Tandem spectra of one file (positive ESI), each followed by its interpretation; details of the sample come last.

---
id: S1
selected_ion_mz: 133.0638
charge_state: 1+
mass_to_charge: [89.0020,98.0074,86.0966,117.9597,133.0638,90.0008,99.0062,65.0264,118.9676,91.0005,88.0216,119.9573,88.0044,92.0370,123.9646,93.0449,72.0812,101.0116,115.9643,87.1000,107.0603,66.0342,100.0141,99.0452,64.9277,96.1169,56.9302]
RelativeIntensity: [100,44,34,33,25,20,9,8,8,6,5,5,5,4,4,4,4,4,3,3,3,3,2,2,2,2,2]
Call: Unassigned. tR 406 s.

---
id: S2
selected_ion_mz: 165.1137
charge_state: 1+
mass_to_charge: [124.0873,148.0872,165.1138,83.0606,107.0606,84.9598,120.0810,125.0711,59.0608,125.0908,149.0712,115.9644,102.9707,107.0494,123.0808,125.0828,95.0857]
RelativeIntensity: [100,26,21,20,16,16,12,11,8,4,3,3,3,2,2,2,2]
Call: The ion is C8H13N4+. (p = 1.00). tR 395 s.
Fragment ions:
59.0608 C2H7N2+ (C6H6N2 lost)
83.0606 C4H7N2+ (C4H6N2 lost)
107.0606 C6H7N2+ (C2H6N2 lost)
124.0873 C6H10N3+ (C2H3N lost)
148.0872 C8H10N3+ (NH3 lost)
165.1138 C8H13N4+ (precursor)

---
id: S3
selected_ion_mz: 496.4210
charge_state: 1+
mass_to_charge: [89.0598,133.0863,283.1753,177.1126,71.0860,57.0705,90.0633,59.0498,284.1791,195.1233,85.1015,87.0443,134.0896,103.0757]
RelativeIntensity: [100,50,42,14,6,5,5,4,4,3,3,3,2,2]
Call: Likely formula C26H54O7 ([M+NH4]+, ion C26H58NO7+). (p = 0.90). tR 395 s.
Fragment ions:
57.0705 C4H9+
59.0498 C3H7O+
71.0860 C5H11+
283.1753 C12H27O7+
Structure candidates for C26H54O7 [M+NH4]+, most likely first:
3,6,9,12,15,18-Hexaoxadotriacontan-1-ol, CCCCCCCCCCCCCCOCCOCCOCCOCCOCCOCCO (30%)
CCCCCCCCCCCCC(C)OCCOCCOCCOCCOCCOCCO (in silico) (7%)
other (63%)

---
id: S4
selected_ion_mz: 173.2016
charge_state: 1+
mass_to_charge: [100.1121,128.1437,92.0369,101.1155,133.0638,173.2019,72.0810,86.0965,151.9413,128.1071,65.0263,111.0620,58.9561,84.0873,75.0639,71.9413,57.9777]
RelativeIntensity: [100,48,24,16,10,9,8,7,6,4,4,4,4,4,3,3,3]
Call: Likely formula C10H24N2 ([M+H]+, ion C10H25N2+). Class: Organonitrogen compounds. (p = 0.98). tR 399 s.
Fragment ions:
72.0810 C4H10N+ (C6H15N lost)
86.0965 C5H12N+ (C5H13N lost)
100.1121 C6H14N+ (C4H11N lost)
128.1437 C8H18N+ (C2H7N lost)
173.2019 C10H25N2+ (precursor)

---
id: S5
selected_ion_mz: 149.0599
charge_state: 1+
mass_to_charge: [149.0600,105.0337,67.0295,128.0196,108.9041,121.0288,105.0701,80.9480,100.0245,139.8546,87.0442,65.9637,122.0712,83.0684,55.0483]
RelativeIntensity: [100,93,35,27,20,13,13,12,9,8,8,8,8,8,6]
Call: Likely formula C9H8O2 ([M+H]+, ion C9H9O2+). (p = 0.91). tR 387 s.
Fragment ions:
105.0337 C7H5O+ (C2H4O lost)
105.0701 C8H9+ (CO2 lost)
121.0288 C7H5O2+ (C2H4 lost)
149.0600 C9H9O2+ (precursor)
Structure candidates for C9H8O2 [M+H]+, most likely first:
Vinyl benzoate, C=COC(=O)c1ccccc1 (36%)
Sistopyrone, C=C=CCc1ccoc(=O)c1 (10%)
other (54%)

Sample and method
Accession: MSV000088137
